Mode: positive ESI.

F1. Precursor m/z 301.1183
188.0662=45
227.1169=144 [C14H15N2O+ (C2H2O3 lost)]
240.0881=50
241.0970=189 [C14H13N2O2+ (C2H4O2 lost)]
255.1120=999 [C15H15N2O2+ (CH2O2 lost)]
256.0966=197 [C15H14NO3+ (CH3NO lost)]
283.1042=96
Annotation?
Ion C16H17N2O4+, likely [M+H]+ of C16H16N2O4; structure open. Confidence 0.83.

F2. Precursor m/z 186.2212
41.0382=150 [C3H5+ (C9H23N lost)]
43.0185=248
57.0702=411 [C4H9+ (C8H19N lost)]
70.0650=85
70.9573=50
72.9365=73
74.0969=215 [C4H12N+ (C8H16 lost)]
82.0753=51
83.0510=89
106.0709=44
116.9305=66
121.9917=84
130.1586=483 [C8H20N+ (C4H8 lost)]
143.0719=100
144.0805=80
160.0758=93
167.0689=56
186.2212=999 [C12H28N+ (precursor)]
What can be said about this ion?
Ion formula C12H28N+; adduct and structure open. Confidence 0.99.

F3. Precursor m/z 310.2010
55.0547=66 [C4H7+]
60.0814=75 [C3H10N+]
85.0285=999 [C4H5O2+]
93.0704=62 [C7H9+]
121.1015=129 [C9H13+ (C8H15NO4 lost)]
144.1012=46 [C7H14NO2+ (C10H14O2 lost)]
251.1276=45 [C14H19O4+ (C3H9N lost)]
310.1998=102 [C17H28NO4+ (precursor)]
What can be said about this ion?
Level 3: CAR 10:3 | C17H27NO4 | [M+H]+.

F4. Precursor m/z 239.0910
55.0185=248 [C3H3O+ (C9H12O4 lost)]
69.0709=140
93.0697=205 [C7H9+ (C5H6O5 lost)]
105.0697=215 [C8H9+ (C4H6O5 lost)]
131.0144=118
137.1310=99
147.0782=147
149.0279=178
165.0516=270
165.0660=160
175.0440=164
175.0703=202
179.0690=853 [C10H11O3+ (C2H4O2 lost)]
193.0477=95
193.0855=999 [C11H13O3+ (CH2O2 lost)]
195.0776=158
195.0919=108
221.0484=200
Which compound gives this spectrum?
Ion formula C12H15O5+; adduct and structure open. Confidence 0.98.

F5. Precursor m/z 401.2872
60.0557=33
70.0648=20 [C4H8N+]
86.0967=139 [C5H12N+]
116.0708=24 [C5H10NO2+]
156.1123=19 [C7H14N3O+]
158.0918=55 [C6H12N3O2+]
175.1183=381 [C6H15N4O2+]
199.1796=107 [C11H23N2O+]
227.1742=57 [C12H23N2O2+ (C6H14N4O2 lost)]
271.1758=65 [C12H23N4O3+ (C6H14N2O lost)]
366.2474=40
384.2590=38 [C18H34N5O4+ (NH3 lost)]
401.2863=999 [C18H37N6O4+ (precursor)]
What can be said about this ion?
[M+H]+ of C18H36N6O4: isoleucylleucylarginine, CCC(C)C(N)C(=O)NC(CC(C)C)C(=O)NC(CCCN=C(N)N)C(=O)O, or an isomer much like it. Likely class: Polypeptides. Confidence 0.96.
Chance of each structure for C18H36N6O4 [M+H]+: 30% leucylleucylarginine, CC(C)CC(N)C(=O)NC(CC(C)C)C(=O)NC(CCCN=C(N)N)C(=O)O; 4% isoleucylleucylarginine, CCC(C)C(N)C(=O)NC(CC(C)C)C(=O)NC(CCCN=C(N)N)C(=O)O; 3% leucylisoleucylarginine, CCC(C)C(NC(=O)C(N)CC(C)C)C(=O)NC(CCCN=C(N)N)C(=O)O; 63% other

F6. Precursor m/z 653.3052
110.0708=66 [C5H8N3+]
166.0602=100 [C7H8N3O2+]
223.1540=44
234.1223=97 [C12H16N3O2+]
251.1494=447
324.1446=50
386.1345=41
403.1588=134
437.2285=164
522.2066=32 [C25H28N7O6+ (C6H13NO2 lost)]
540.2173=54 [C25H30N7O7+ (C6H11NO lost)]
566.2699=87 [C28H36N7O6+ (C3H5NO2 lost)]
568.2142=72 [C26H30N7O8+ (C5H11N lost)]
608.2812=44 [C30H38N7O7+ (CH3NO lost)]
625.3065=135 [C30H41N8O7+ (CO lost)]
635.2922=418 [C31H39N8O7+ (H2O lost)]
636.2944=71
653.3021=999 [C31H41N8O8+ (precursor)]
Identity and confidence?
Ion C31H41N8O8+, likely [M+H]+ of C31H40N8O8; structure open. Confidence 0.99.
Chance of each structure for C31H40N8O8 [M+H]+: 11% CCC(C)C1NC(=O)C(Cc2cnc[nH]2)NC(=O)C(Cc2c[nH]c3ccccc23)NC(=O)C(CCC(=O)O)NC(=O)C(CO)NC1=O (in silico); 5% CC(C)CC1NC(=O)C(Cc2cnc[nH]2)NC(=O)C(Cc2c[nH]c3ccccc23)NC(=O)C(CCC(=O)O)NC(=O)C(CO)NC1=O (in silico); 84% other

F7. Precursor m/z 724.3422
110.0704=27 [C5H8N3+]
166.0610=28 [C7H8N3O2+]
251.1497=89 [C12H19N4O2+]
324.1429=31 [C16H22NO6+]
437.2242=22
456.1867=18
566.2706=47 [C28H36N7O6+ (C6H10N2O3 lost)]
606.3325=24
611.2565=41 [C28H35N8O8+ (C6H11NO lost)]
635.2931=19 [C31H39N8O7+ (C3H7NO2 lost)]
653.3085=23
678.3339=19 [C33H44N9O7+ (CH2O2 lost)]
696.3441=75 [C33H46N9O8+ (CO lost)]
706.3271=443 [C34H44N9O8+ (H2O lost)]
707.3329=61
724.3397=999 [C34H46N9O9+ (precursor)]
Identity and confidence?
Ion C34H46N9O9+, likely [M+H]+ of C34H45N9O9; structure open. Likely class: Carboxylic acids and derivatives. Confidence 0.95.
Chance of each structure for C34H45N9O9 [M+H]+: 6% CCC(C)C1NC(=O)C(Cc2cnc[nH]2)NC(=O)C(Cc2c[nH]c3ccccc23)NC(=O)C(CCC(=O)O)NC(=O)C(CO)NC(=O)C(C)NC1=O (in silico); 4% CC(C)CC1NC(=O)C(C)NC(=O)C(CO)NC(=O)C(CCC(=O)O)NC(=O)C(Cc2c[nH]c3ccccc23)NC(=O)C(Cc2cnc[nH]2)NC1=O (in silico); 90% other

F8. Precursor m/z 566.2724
110.0699=89
166.0605=236 [C7H8N3O2+]
223.1541=68
234.1219=208 [C10H14N6O+•]
251.1496=999 [C12H19N4O2+]
252.1531=74
316.1282=49 [C16H18N3O4+]
324.1403=66 [C12H18N7O4+]
435.1777=54
437.2278=564 [C23H29N6O3+ (C5H7NO3 lost)]
438.2312=65
453.1850=101 [C22H25N6O5+ (C6H11NO lost)]
481.1825=257 [C23H25N6O6+ (C5H11N lost)]
482.1828=43
538.2762=127 [C27H36N7O5+ (CO lost)]
566.2706=699 [C28H36N7O6+ (precursor)]
What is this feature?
Ion C28H36N7O6+, likely [M+H]+ of C28H35N7O6; structure open. Likely class: Carboxylic acids and derivatives. Confidence 0.98.

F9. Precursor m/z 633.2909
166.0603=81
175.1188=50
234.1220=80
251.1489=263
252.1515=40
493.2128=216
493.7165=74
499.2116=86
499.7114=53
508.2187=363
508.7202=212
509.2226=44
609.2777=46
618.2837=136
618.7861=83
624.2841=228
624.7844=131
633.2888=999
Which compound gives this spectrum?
No confident match or formula.

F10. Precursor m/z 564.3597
45.0342=281
87.0437=49 [C4H7O2+]
89.0599=876 [C4H9O2+ from *CCOCCO]
131.0700=51 [C6H11O3+]
133.0855=999 [C6H13O3+ from *CCOCCOCCO]
175.0954=57 [C8H15O4+]
177.1113=359 [C8H17O4+ from *CCOCCOCCOCCO]
221.1381=72 [C10H21O5+ from *CCOCCOCCOCCOCCO]
265.1641=46 [C12H25O6+ from *CCOCCOCCOCCOCCOCCO]
547.3315=419 [C24H51O13+ (NH3 lost)]
548.3378=62
564.3574=113 [C24H54NO13+ (precursor)]
Which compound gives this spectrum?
dodecaethylene glycol, C24H50O13, [M+NH4]+, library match (level 2). SMILES O(CCOCCOCCOCCOCCO)CCOCCOCCOCCOCCOCCOCCO.

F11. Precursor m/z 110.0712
41.0396=71
42.0342=58 [C2H4N+ (C3H4N2 lost)]
55.9352=142
56.0500=952 [C3H6N+ (C2H2N2 lost)]
66.0186=82
66.0338=258 [C4H4N+ (CH4N2 lost)]
68.9825=663
70.9402=43
81.0445=101 [C4H5N2+ (CH3N lost)]
81.9380=229
82.0529=46
83.0608=999 [C4H7N2+ (HCN lost)]
93.0447=429 [C5H5N2+ (NH3 lost)]
110.0707=147 [C5H8N3+ (precursor)]
Identity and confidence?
Ion C5H8N3+, likely [M+H]+ of C5H7N3; structure open. Confidence 0.95.
Chance of each structure for C5H7N3 [M+H]+: 13% 2-(1H-imidazol-5-yl)ethenamine, NC=Cc1cnc[nH]1; 5% 3,4-diaminopyridine, N=c1cc[nH]cc1N; 82% other

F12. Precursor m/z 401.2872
60.0570=34
70.0650=22 [C4H8N+]
86.0963=144 [C5H12N+]
112.0861=24 [C5H10N3+]
116.0696=20 [C5H10NO2+]
133.0980=30
156.1112=23
158.0910=55
175.1183=445 [C6H15N4O2+]
199.1801=104 [C11H23N2O+]
227.1754=55 [C12H23N2O2+ (C6H14N4O2 lost)]
271.1750=66 [C12H23N4O3+ (C6H14N2O lost)]
366.2510=63
384.2585=29 [C18H34N5O4+ (NH3 lost)]
401.2867=999 [C18H37N6O4+ (precursor)]
Which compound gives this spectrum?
Ion formula C18H37N6O4+; adduct and structure open. Confidence 1.00.

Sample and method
Species: Homo sapiens
Acquired on: 6545 Q-TOF LC/MS
Study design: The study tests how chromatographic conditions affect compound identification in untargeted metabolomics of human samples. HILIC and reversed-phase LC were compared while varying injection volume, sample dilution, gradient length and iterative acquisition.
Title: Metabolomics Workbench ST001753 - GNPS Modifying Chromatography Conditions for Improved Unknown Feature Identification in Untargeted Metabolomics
Tags: GNPS
